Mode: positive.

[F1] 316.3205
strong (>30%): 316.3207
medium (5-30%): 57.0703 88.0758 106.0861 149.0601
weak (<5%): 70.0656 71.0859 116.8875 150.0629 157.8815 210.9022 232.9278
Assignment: Ion formula C19H42NO2+; adduct and structure open. Confidence 1.00. Elutes at 5.8 min.
Fragment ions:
- 57.0703: C4H9+
- 71.0859: C5H11+
- 316.3207: precursor

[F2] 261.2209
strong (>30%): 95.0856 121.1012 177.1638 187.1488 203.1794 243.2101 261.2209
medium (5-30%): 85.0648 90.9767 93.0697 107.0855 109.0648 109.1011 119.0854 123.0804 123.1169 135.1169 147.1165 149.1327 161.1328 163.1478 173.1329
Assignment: Ion formula C18H29O+; adduct and structure open. Confidence 1.00. Elutes at 5.8 min.
Fragment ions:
- 85.0648: C5H9O+ (loss of C13H20)
- 93.0697: C7H9+ (loss of C11H20O)
- 95.0856: C7H11+ (loss of C11H18O)
- 107.0855: C8H11+ (loss of C10H18O)
- 109.0648: C7H9O+ (loss of C11H20)
- 109.1011: C8H13+ (loss of C10H16O)
- 119.0854: C9H11+ (loss of C9H18O)
- 121.1012: C9H13+ (loss of C9H16O)
- 123.0804: C8H11O+ (loss of C10H18)
- 123.1169: C9H15+ (loss of C9H14O)
- 135.1169: C10H15+ (loss of C8H14O)
- 147.1165: C11H15+ (loss of C7H14O)
- 149.1327: C11H17+ (loss of C7H12O)
- 161.1328: C12H17+ (loss of C6H12O)
- 163.1478: C12H19+ (loss of C6H10O)
- 173.1329: C13H17+ (loss of C5H12O)
- 177.1638: C13H21+ (loss of C5H8O)
- 187.1488: C14H19+ (loss of C4H10O)
- 203.1794: C15H23+ (loss of C3H6O)
- 243.2101: C18H27+ (loss of H2O)
- 261.2209: precursor

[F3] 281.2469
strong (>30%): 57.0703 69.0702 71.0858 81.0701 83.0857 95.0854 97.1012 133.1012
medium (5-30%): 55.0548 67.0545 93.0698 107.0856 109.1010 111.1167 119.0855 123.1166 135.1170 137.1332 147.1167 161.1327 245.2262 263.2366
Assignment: Ion formula C18H33O2+; adduct and structure open. Class: Fatty Acyls. Confidence 1.00. Elutes at 5.8 min.
Fragment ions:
- 55.0548: C4H7+
- 57.0703: C4H9+
- 67.0545: C5H7+
- 69.0702: C5H9+
- 71.0858: C5H11+
- 81.0701: C6H9+
- 83.0857: C6H11+ (loss of C12H22O2)
- 93.0698: C7H9+ (loss of C11H24O2)
- 95.0854: C7H11+ (loss of C11H22O2)
- 97.1012: C7H13+ (loss of C11H20O2)
- 107.0856: C8H11+ (loss of C10H22O2)
- 109.1010: C8H13+ (loss of C10H20O2)
- 111.1167: C8H15+ (loss of C10H18O2)
- 119.0855: C9H11+ (loss of C9H22O2)
- 123.1166: C9H15+ (loss of C9H18O2)
- 133.1012: C10H13+ (loss of C8H20O2)
- 135.1170: C10H15+ (loss of C8H18O2)
- 137.1332: C10H17+ (loss of C8H16O2)
- 147.1167: C11H15+ (loss of C7H18O2)
- 245.2262: C18H29+ (loss of 2 H2O)
- 263.2366: C18H31O+ (loss of H2O)

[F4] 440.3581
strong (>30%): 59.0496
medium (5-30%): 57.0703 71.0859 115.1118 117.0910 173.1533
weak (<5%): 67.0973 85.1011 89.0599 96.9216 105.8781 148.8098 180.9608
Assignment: Ion C22H50NO7+, likely [M+NH4]+ of C22H46O7; structure open. Class: Organooxygen compounds. Confidence 0.98. Elutes at 5.8 min.
Fragment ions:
- 57.0703: C4H9+
- 59.0496: C3H7O+
- 71.0859: C5H11+
- 115.1118: C7H15O+
- 117.0910: C6H13O2+
- 173.1533: C10H21O2+
Structure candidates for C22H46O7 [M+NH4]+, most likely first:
- CCCCOCC(C)OCC(C)OCC(C)OCC(C)OCC(C)OCC(C)O (0.44)
- CCCCOC(C)COC(C)COC(C)COC(C)COC(C)COC(C)CO (0.14)
- CC(C)COC(C)COC(C)COC(C)COC(C)COC(C)COC(C)CO (0.05)
- other (0.37)

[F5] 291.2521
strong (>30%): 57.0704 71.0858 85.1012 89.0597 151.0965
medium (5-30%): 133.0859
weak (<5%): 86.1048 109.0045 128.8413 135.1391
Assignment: Ion formula C16H35O4+; adduct and structure open. Class: Organooxygen compounds. Confidence 1.00. Elutes at 5.9 min.
Fragment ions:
- 57.0704: C4H9+
- 71.0858: C5H11+
- 85.1012: C6H13+
- 151.0965: C6H15O4+ (loss of C10H20)

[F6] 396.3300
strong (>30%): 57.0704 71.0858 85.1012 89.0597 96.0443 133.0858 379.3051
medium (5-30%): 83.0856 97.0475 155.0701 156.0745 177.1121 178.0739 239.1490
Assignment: Ion formula C20H46NO6+; adduct and structure open. Class: Organooxygen compounds. Confidence 0.99. Elutes at 5.9 min.
Fragment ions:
- 57.0704: C4H9+
- 71.0858: C5H11+
- 83.0856: C6H11+
- 85.1012: C6H13+
- 89.0597: C4H9O2+
- 133.0858: C6H13O3+
- 155.0701: C8H11O3+
- 177.1121: C8H17O4+
- 239.1490: C10H23O6+ (loss of C10H23N)
- 379.3051: C20H43O6+ (loss of NH3)

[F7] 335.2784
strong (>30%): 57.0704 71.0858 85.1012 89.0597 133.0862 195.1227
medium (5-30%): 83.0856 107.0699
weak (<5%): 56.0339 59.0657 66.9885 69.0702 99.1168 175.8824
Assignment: Ion formula C18H39O5+; adduct and structure open. Class: Organooxygen compounds. Confidence 1.00. Elutes at 5.9 min.
Fragment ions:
- 57.0704: C4H9+
- 69.0702: C5H9+
- 71.0858: C5H11+
- 83.0856: C6H11+
- 85.1012: C6H13+
- 99.1168: C7H15+
- 107.0699: C4H11O3+
- 195.1227: C8H19O5+ (loss of C10H20)

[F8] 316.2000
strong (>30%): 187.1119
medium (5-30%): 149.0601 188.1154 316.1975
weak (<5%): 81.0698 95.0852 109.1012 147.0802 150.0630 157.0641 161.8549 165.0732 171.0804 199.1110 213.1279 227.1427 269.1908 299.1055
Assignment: Unassigned. Elutes at 6.0 min.

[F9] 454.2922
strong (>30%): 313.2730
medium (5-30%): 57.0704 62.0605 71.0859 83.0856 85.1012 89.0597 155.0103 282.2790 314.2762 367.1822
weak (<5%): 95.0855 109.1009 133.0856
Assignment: LPE 16:0, C21H44NO7P, [M+H]+; lysophosphatidylethanolamine by its class-specific fragments. The spectrum gives chain length, not branching or attachment site. Elutes at 6.2 min.
Fragment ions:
- 57.0704: C4H9+
- 62.0605: C2H8NO+
- 71.0859: C5H11+
- 83.0856: C6H11+
- 85.1012: C6H13+
- 89.0597: C4H9O2+
- 155.0103: C3H8O5P+
- 282.2790: C18H36NO+ (loss of C3H9O6P)
- 313.2730: C19H37O3+ (loss of C2H8NO4P)

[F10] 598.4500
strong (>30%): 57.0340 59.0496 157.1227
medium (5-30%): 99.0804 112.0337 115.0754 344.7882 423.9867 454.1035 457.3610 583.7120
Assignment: Ion C30H64NO10+, likely [M+NH4]+ of C30H60O10; structure open. Class: Organooxygen compounds. Confidence 0.93. Elutes at 6.2 min.
Fragment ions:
- 57.0340: C3H5O+
- 59.0496: C3H7O+
- 99.0804: C6H11O+
- 115.0754: C6H11O2+
- 157.1227: C9H17O2+
Structure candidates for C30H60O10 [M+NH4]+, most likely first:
- C=CCOCC(C)OCC(C)OCC(C)OCC(C)OCC(C)OCC(C)OCC(C)OCC(C)OCC(C)O (in silico) (0.18)
- C=CCOC(C)COC(C)COC(C)COC(C)COC(C)COC(C)COC(C)COC(C)COC(C)CO (in silico) (0.05)
- other (0.77)

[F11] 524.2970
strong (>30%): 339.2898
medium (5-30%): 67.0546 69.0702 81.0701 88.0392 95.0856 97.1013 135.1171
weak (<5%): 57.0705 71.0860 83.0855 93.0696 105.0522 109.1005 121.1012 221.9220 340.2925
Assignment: Ion formula C24H47NO9P+; adduct and structure open. Class: Glycerophospholipids. Confidence 1.00. Elutes at 6.2 min.
Fragment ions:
- 67.0546: C5H7+
- 69.0702: C5H9+
- 81.0701: C6H9+
- 83.0855: C6H11+
- 88.0392: C3H6NO2+
- 93.0696: C7H9+
- 95.0856: C7H11+
- 97.1013: C7H13+
- 135.1171: C10H15+
- 339.2898: C21H39O3+ (loss of C3H8NO6P)

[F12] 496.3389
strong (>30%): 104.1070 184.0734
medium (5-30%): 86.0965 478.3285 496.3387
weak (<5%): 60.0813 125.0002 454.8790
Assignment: Fragments are those of a lysophosphatidylcholine. Mass fits LPC 16:0, C24H50NO7P, as [M+H]+. The spectrum gives chain length, not branching or attachment site. Elutes at 6.3 min.
Fragment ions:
- 60.0813: C3H10N+
- 86.0965: C5H12N+
- 104.1070: C5H14NO+
- 184.0734: C5H15NO4P+
- 478.3285: C24H49NO6P+ (loss of H2O)
- 496.3387: precursor

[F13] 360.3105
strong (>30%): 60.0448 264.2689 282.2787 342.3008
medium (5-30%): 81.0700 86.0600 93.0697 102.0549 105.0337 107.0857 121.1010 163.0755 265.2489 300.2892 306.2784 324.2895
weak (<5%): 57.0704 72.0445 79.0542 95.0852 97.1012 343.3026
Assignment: C20H41NO4, seen as [M+H]+: Cer 20:0;O3. Sum composition; the individual chains are not resolved. Belongs to ceramide. Elutes at 6.3 min.
Fragment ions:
- 57.0704: C4H9+
- 60.0448: C2H6NO+
- 72.0445: C3H6NO+
- 79.0542: C6H7+
- 81.0700: C6H9+
- 86.0600: C4H8NO+
- 93.0697: C7H9+
- 95.0852: C7H11+
- 97.1012: C7H13+
- 102.0549: C4H8NO2+
- 107.0857: C8H11+
- 121.1010: C9H13+
- 264.2689: C18H34N+ (loss of C2H8O4)
- 282.2787: C18H36NO+ (loss of C2H6O3)
- 300.2892: C18H38NO2+ (loss of C2H4O2)
- 306.2784: C20H36NO+ (loss of 3 H2O)
- 324.2895: C20H38NO2+ (loss of 2 H2O)
- 342.3008: C20H40NO3+ (loss of H2O)

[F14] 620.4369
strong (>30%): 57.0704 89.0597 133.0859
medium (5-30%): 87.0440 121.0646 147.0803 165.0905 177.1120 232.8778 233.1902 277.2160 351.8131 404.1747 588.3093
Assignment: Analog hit: Nonoxynol-9 | CCCCCCCCCc1ccc(OCCOCCOCCOCCOCCOCCOCCOCCOCCO)cc1 | [M+NH4]+ | delta -14.0157 | -CH2. Ion C32H62NO10+, neutral C32H58O10. Most simply one CH2 fewer (demethylated form or lower homolog), position undetermined. The scaffold is a hypothesis. Elutes at 6.3 min.
Fragment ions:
- 57.0704: C4H9+
- 87.0440: C4H7O2+
- 89.0597: C4H9O2+
- 121.0646: C8H9O+
- 133.0859: C6H13O3+
- 147.0803: C10H11O+
- 165.0905: C10H13O2+
- 177.1120: C8H17O4+
- 233.1902: C16H25O+
- 277.2160: C18H29O2+

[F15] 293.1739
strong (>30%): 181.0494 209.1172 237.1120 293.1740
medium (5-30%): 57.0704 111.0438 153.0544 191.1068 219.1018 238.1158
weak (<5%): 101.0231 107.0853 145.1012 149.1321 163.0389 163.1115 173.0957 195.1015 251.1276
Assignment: Ion formula C17H25O4+; adduct and structure open. Confidence 0.99. Elutes at 6.4 min.
Fragment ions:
- 57.0704: C4H9+
- 107.0853: C8H11+ (loss of C9H14O4)
- 111.0438: C6H7O2+ (loss of C11H18O2)
- 153.0544: C8H9O3+ (loss of C9H16O)
- 163.0389: C9H7O3+ (loss of C8H18O)
- 163.1115: C11H15O+ (loss of C6H10O3)
- 181.0494: C9H9O4+ (loss of C8H16)
- 191.1068: C12H15O2+ (loss of C5H10O2)
- 195.1015: C11H15O3+ (loss of C6H10O)
- 209.1172: C12H17O3+ (loss of C5H8O)
- 219.1018: C13H15O3+ (loss of C4H10O)
- 237.1120: C13H17O4+ (loss of C4H8)
- 251.1276: C14H19O4+ (loss of C3H6)
- 293.1740: precursor

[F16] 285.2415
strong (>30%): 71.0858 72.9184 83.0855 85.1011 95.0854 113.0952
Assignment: Ion formula C17H33O3+; adduct and structure open. Confidence 1.00. Elutes at 6.6 min.
Fragment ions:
- 71.0858: C5H11+
- 83.0855: C6H11+
- 85.1011: C6H13+
- 95.0854: C7H11+ (loss of C10H22O3)
- 113.0952: C7H13O+ (loss of C10H20O2)

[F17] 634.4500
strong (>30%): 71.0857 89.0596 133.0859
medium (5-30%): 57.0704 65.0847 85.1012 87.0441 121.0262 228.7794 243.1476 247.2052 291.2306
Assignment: [M+NH4]+ of C33H60O10. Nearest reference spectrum Nonoxynol-9, CCCCCCCCCc1ccc(OCCOCCOCCOCCOCCOCCOCCOCCOCCO)cc1; the fit is partial, so an isomer is as likely. Compound class: Benzenoids / Phenol ethers. Elutes at 6.7 min.
Fragment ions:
- 57.0704: C4H9+
- 71.0857: C5H11+
- 85.1012: C6H13+
- 87.0441: C4H7O2+
- 89.0596: C4H9O2+
- 133.0859: C6H13O3+
- 247.2052: C17H27O+
- 291.2306: C19H31O2+

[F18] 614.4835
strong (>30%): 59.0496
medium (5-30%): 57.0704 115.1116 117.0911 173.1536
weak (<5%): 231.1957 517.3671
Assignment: Ion C31H68NO10+, likely [M+NH4]+ of C31H64O10; structure open. Class: Organooxygen compounds. Confidence 0.94. Elutes at 6.8 min.
Fragment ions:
- 57.0704: C4H9+
- 59.0496: C3H7O+
- 115.1116: C7H15O+
- 117.0911: C6H13O2+
- 173.1536: C10H21O2+
Structure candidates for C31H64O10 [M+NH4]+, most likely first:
- CCCCOCC(C)OCC(C)OCC(C)OCC(C)OCC(C)OCC(C)OCC(C)OCC(C)OCC(C)O (0.46)
- CCCCOC(C)COC(C)COC(C)COC(C)COC(C)COC(C)COC(C)COC(C)COC(C)CO (0.09)
- other (0.45)

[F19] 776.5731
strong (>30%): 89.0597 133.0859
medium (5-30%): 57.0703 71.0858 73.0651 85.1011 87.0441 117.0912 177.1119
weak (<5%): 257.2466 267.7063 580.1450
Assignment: Ion C38H82NO14+, likely [M+NH4]+ of C38H78O14; structure open. Class: Organooxygen compounds. Confidence 0.92. Elutes at 6.8 min.
Fragment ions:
- 57.0703: C4H9+
- 71.0858: C5H11+
- 73.0651: C4H9O+
- 85.1011: C6H13+
- 87.0441: C4H7O2+
- 89.0597: C4H9O2+
- 117.0912: C6H13O2+
- 133.0859: C6H13O3+
- 177.1119: C8H17O4+
- 257.2466: C16H33O2+
Structure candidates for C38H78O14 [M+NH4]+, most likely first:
- CCCCCCCCCCCCOCCOCCOCCOCCOCCOCCOCCOCCOCCOCCOCCOCCOCCO (0.47)
- other (0.53)

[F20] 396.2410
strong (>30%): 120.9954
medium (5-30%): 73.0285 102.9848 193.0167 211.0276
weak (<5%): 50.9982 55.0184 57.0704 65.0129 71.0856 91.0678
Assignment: Ion C18H38NO6S+, likely [M+NH4]+ of C18H34O6S; structure open. Class: Carboxylic acids and derivatives. Confidence 0.96. Elutes at 6.9 min.
Fragment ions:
- 71.0856: C5H11+
- 73.0285: C3H5O2+
- 102.9848: C3H3O2S+
- 120.9954: C3H5O3S+
- 193.0167: C6H9O5S+
- 211.0276: C6H11O6S+ (loss of C12H27N)
Structure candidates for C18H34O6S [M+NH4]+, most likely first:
- CCCCCCCCCCCCOC(=O)CCS(=O)(=O)CCC(=O)O (in silico) (0.17)
- other (0.83)

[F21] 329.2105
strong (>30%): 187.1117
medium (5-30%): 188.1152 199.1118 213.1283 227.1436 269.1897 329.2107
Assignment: Ion formula C21H29O3+; adduct and structure open. Class: Prenol lipids. Confidence 1.00. Elutes at 6.9 min.
Fragment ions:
- 187.1117: C13H15O+ (loss of C8H14O2)
- 199.1118: C14H15O+ (loss of C7H14O2)
- 213.1283: C15H17O+ (loss of C6H12O2)
- 227.1436: C16H19O+ (loss of C5H10O2)
- 269.1897: C19H25O+ (loss of C2H4O2)
- 329.2107: precursor

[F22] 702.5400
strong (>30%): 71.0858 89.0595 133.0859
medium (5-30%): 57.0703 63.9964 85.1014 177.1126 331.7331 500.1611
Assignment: Ion C35H76NO12+, likely [M+NH4]+ of C35H72O12; structure open. Class: Organooxygen compounds. Confidence 0.93. Elutes at 7.0 min.
Fragment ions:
- 57.0703: C4H9+
- 71.0858: C5H11+
- 85.1014: C6H13+
- 89.0595: C4H9O2+
- 133.0859: C6H13O3+
- 177.1126: C8H17O4+
Structure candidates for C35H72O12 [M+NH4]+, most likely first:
- CCCCCCCCCCCCCOCCOCCOCCOCCOCCOCCOCCOCCOCCOCCOCCO (0.30)
- CC(C)CCCCCCCCCCOCCOCCOCCOCCOCCOCCOCCOCCOCCOCCOCCO (0.08)
- other (0.62)

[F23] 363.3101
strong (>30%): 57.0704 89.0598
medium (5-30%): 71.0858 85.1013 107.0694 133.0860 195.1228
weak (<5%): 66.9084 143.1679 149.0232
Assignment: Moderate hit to 3,6,9,12-Tetraoxatetracosan-1-ol, CCCCCCCCCCCCOCCOCCOCCOCCO; C20H42O5 as [M+H]+. The formula is firmer than the structure. Chain, branch and double-bond positions are not determined. Elutes at 7.0 min.
Fragment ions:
- 57.0704: C4H9+
- 71.0858: C5H11+
- 85.1013: C6H13+
- 107.0694: C4H11O3+
- 195.1228: C8H19O5+ (loss of C12H24)

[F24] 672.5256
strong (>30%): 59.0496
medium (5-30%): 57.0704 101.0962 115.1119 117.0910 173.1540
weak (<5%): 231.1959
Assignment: Ion C34H74NO11+, likely [M+NH4]+ of C34H70O11; structure open. Class: Organooxygen compounds. Confidence 0.98. Elutes at 7.1 min.
Fragment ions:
- 57.0704: C4H9+
- 59.0496: C3H7O+
- 101.0962: C6H13O+
- 115.1119: C7H15O+
- 117.0910: C6H13O2+
- 173.1540: C10H21O2+
Structure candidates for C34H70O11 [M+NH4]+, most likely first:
- CCCCOC(C)COC(C)COC(C)COC(C)COC(C)COC(C)COC(C)COC(C)COC(C)COC(C)CO (0.20)
- CCCCOCC(C)OCC(C)OCC(C)OCC(C)OCC(C)OCC(C)OCC(C)OCC(C)OCC(C)OCC(C)O (in silico) (0.18)
- other (0.62)

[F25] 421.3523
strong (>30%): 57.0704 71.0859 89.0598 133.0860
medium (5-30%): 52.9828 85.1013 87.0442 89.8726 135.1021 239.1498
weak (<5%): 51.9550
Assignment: Ion C23H49O6+, likely [M+H]+ of C23H48O6; structure open. Confidence 0.96. Elutes at 7.4 min.
Fragment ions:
- 57.0704: C4H9+
- 71.0859: C5H11+
- 85.1013: C6H13+
- 87.0442: C4H7O2+
- 135.1021: C6H15O3+
- 239.1498: C10H23O6+ (loss of C13H26)
Structure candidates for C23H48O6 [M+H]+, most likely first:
- 2-[2-[2-[2-(2-tridecoxyethoxy)ethoxy]ethoxy]ethoxy]ethanol, CCCCCCCCCCCCCOCCOCCOCCOCCOCCO (0.48)
- other (0.52)

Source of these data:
Organism or sample type: Homo sapiens
Mass spectrometer: Q Exactive
Preparation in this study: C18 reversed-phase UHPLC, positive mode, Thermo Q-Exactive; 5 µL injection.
Time: 19:00
Method: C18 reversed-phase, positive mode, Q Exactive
Project: SEED - - part 1 Jan 2018
Keywords: SEED, Human
